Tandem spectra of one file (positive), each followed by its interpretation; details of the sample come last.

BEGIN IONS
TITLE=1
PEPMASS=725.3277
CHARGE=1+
70.0651 73 C4H8N+
84.0807 75 C5H10N+
86.0963 29 C5H12N+
87.0552 100 C3H7N2O+
104.0527 54 C4H10NS+
120.0807 75 C8H10N+
129.1021 58 C6H13N2O+
146.0634 38 C6H12NOS+
174.0584 28 C7H12NO2S+
725.3259 98 precursor
END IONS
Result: Likely formula C31H48N8O10S ([M+H]+, ion C31H49N8O10S+). Estimated probability 0.96. It comes off at 3.9 min.
Structure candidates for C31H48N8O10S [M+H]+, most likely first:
CSCCC(NC(C)=O)C(=O)NC(CC(N)=O)C(=O)NC(Cc1ccccc1)C(=O)NC(CO)C(=O)NCC(=O)NC(CCCCN)C(=O)O (in silico) (20%)
other (80%)

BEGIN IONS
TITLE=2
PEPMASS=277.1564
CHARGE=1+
56.0496 6 C3H6N+
69.0698 7 C5H9+
70.0651 100 C4H8N+
86.0963 62 C5H12N+ (loss of C7H13NO3S)
104.0527 14 C4H10NS+ (loss of C8H15NO3)
120.0807 16 C8H10N+ (loss of C4H15NO3S)
147.0473 7 C6H11O2S+ (loss of C6H14N2O)
164.0737 32 C6H14NO2S+ (loss of C6H11NO)
180.1016 8
277.1553 18 precursor
END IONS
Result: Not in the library, but it fragments like H-Ile-Met-OH (CCC(C)C(N)C(=O)NC(CCSC)C(=O)O) offset by +14.0157 = +CH2. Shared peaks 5, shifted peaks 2. Formula C12H24N2O3S, [M+H]+. The link is tentative. It comes off at 4.1 min.

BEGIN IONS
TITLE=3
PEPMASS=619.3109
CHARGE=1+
70.0651 50 C4H8N+
72.0807 27 C4H10N+
84.0443 29 C4H6NO+
84.0807 60 C5H10N+
86.0963 100 C5H12N+
110.0712 19 C5H8N3+
129.1021 37 C6H13N2O+
146.0634 21 C6H12NOS+
174.0581 31 C7H12NO2S+
619.3077 40 precursor
END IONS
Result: Likely formula C26H46N6O9S ([M+H]+, ion C26H47N6O9S+). Estimated probability 0.95. It comes off at 3.9 min.
Structure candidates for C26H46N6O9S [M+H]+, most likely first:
CCC(C)C(NC(=O)C(C)NC(=O)C(CC(=O)O)NC(=O)C(CCSC)NC(C)=O)C(=O)NC(CCCCN)C(=O)O (in silico) (15%)
other (85%)

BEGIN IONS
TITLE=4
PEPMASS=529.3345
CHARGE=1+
70.0651 20 C4H8N+
72.0807 100 C4H10N+
86.0963 90 C5H12N+
143.1177 36 C7H15N2O+
147.0764 16 C5H11N2O3+
171.1126 44 C8H15N2O2+
260.1602 11 C11H22N3O4+
270.1806 27 C13H24N3O3+
284.1966 20 C14H26N3O3+
383.2642 13 C19H35N4O4+ (loss of C5H10N2O3)
END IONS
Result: Likely formula C24H44N6O7 ([M+H]+, ion C24H45N6O7+). Class: Carboxylic acids and derivatives. Estimated probability 0.91. It comes off at 4.0 min.

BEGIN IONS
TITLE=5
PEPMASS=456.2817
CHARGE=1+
70.0651 21 C4H8N+
86.0963 100 C5H12N+
116.0706 17 C5H10NO2+
141.1022 15 C7H13N2O+
155.1178 21 C8H15N2O+
183.1129 15 C9H15N2O2+
200.1392 62 C9H18N3O2+
228.1340 56 C10H18N3O3+
229.1541 15 C11H21N2O3+
341.2176 24 C16H29N4O4+ (loss of C5H9NO2)
END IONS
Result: Likely formula C21H37N5O6 ([M+H]+, ion C21H38N5O6+). Estimated probability 0.95. It comes off at 4.1 min.

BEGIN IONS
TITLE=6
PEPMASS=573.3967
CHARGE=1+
84.0807 21 C5H10N+
86.0963 100 C5H12N+
129.1021 14 C6H13N2O+
130.0862 15 C6H12NO2+
147.1126 15 C6H15N2O2+
173.1283 55 C8H17N2O2+
201.1231 27 C9H17N2O3+
260.1962 11 C12H26N3O3+
314.2068 15 C15H28N3O4+
573.3961 85 precursor
END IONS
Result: Likely formula C27H52N6O7 ([M+H]+, ion C27H53N6O7+). Estimated probability 0.96. It comes off at 3.9 min.

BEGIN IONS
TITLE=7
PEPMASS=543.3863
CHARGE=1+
70.0651 19 C4H8N+
72.0807 6 C4H10N+
84.0807 71 C5H10N+
86.0963 61 C5H12N+
129.1021 100 C6H13N2O+
143.1182 6 C7H15N2O+
197.1652 5 C11H21N2O+
242.1852 16 C12H24N3O2+
270.1813 8 C13H24N3O3+
543.3859 48 precursor
END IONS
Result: Likely formula C26H50N6O6 ([M+H]+, ion C26H51N6O6+). Estimated probability 0.99. It comes off at 4.2 min.

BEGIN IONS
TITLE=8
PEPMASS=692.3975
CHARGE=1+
70.0651 100 C4H8N+
84.0807 41 C5H10N+
86.0963 32 C5H12N+
120.0808 17 C8H10N+
129.1021 21 C6H13N2O+
130.0863 13 C6H12NO2+
181.0970 18 C9H13N2O2+
207.1122 12 C11H15N2O2+
458.2955 13 C21H40N5O6+
692.3962 49 precursor
END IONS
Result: Likely formula C33H53N7O9 ([M+H]+, ion C33H54N7O9+). Estimated probability 0.94. It comes off at 3.9 min.
Structure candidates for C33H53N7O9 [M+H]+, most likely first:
CC(C)CC(NC(=O)C(NC(=O)C1CCCN1C(=O)C(Cc1ccccc1)NC(=O)C(N)CO)C(C)O)C(=O)NC(CCCCN)C(=O)O (in silico) (11%)
other (89%)

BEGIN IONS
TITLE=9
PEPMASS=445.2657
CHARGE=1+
55.0545 7 C4H7+
70.0651 10 C4H8N+
72.0807 100 C4H10N+
86.0963 48 C5H12N+
132.1018 7 C6H14NO2+
171.1490 25 C9H19N2O+
199.1439 15 C10H19N2O2+
243.1339 9 C11H19N2O4+
247.1287 13 C10H19N2O5+ (loss of C10H18N2O2)
314.1709 7 C14H24N3O5+ (loss of C6H13NO2)
END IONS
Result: Likely formula C20H36N4O7 ([M+H]+, ion C20H37N4O7+). Estimated probability 1.00. It comes off at 4.0 min.
Structure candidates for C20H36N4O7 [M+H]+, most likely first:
CCC(C)C(NC(=O)C(CC(=O)O)NC(=O)C(NC(=O)C(N)C(C)C)C(C)C)C(=O)O (in silico) (9%)
CCC(C)C(NC(=O)C(NC(=O)C(N)C(C)C)C(C)C)C(=O)NC(CC(=O)O)C(=O)O (6%)
CC(C)CC(NC(=O)C(CC(=O)O)NC(=O)C(NC(=O)C(N)C(C)C)C(C)C)C(=O)O (in silico) (5%)
other (80%)

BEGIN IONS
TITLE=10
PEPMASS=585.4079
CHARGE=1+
70.0651 65 C4H8N+
86.0963 100 C5H12N+
112.0868 7 C5H10N3+
129.1019 6 C6H13N2O+
157.1334 18 C8H17N2O+
175.1186 6 C6H15N4O2+
185.1286 7 C9H17N2O2+
271.1760 6 C12H23N4O3+
472.3224 8 C21H42N7O5+ (loss of C6H11NO)
585.4071 90 precursor
END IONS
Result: Likely formula C27H52N8O6 ([M+H]+, ion C27H53N8O6+). Estimated probability 0.96. It comes off at 4.2 min.

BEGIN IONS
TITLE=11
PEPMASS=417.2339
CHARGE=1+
70.0651 17 C4H8N+
72.0807 27 C4H10N+
84.0443 16 C4H6NO+
86.0963 100 C5H12N+
129.1022 30 C6H13N2O+
132.1019 10 C6H14NO2+
157.0971 13 C7H13N2O2+
197.1282 9 C10H17N2O2+
215.1390 10 C10H19N2O3+
243.1337 18 C11H19N2O4+ (loss of C7H14N2O3)
END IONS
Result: Likely formula C18H32N4O7 ([M+H]+, ion C18H33N4O7+). Estimated probability 0.94. It comes off at 3.9 min.

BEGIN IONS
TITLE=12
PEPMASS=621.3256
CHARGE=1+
70.0651 79 C4H8N+
72.0807 85 C4H10N+
74.0599 42 C3H8NO+
84.0806 31 C5H10N+
86.0963 100 C5H12N+
129.1022 32 C6H13N2O+
143.1176 26 C7H15N2O+
185.0919 50 C8H13N2O3+
242.1133 39 C10H16N3O4+
373.2061 29
END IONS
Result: Likely formula C26H48N6O9S ([M+H]+, ion C26H49N6O9S+). Estimated probability 0.96. It comes off at 4.1 min.

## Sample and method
Sample origin: Mus musculus
Acquired on: Q Exactive
Material: duodenum
Genotype: Baat knockout
Extract: 70% methanol
Title: BAAT knockout mouse metabolome
Keywords: Mouse, bile acid, BAAT
Accession: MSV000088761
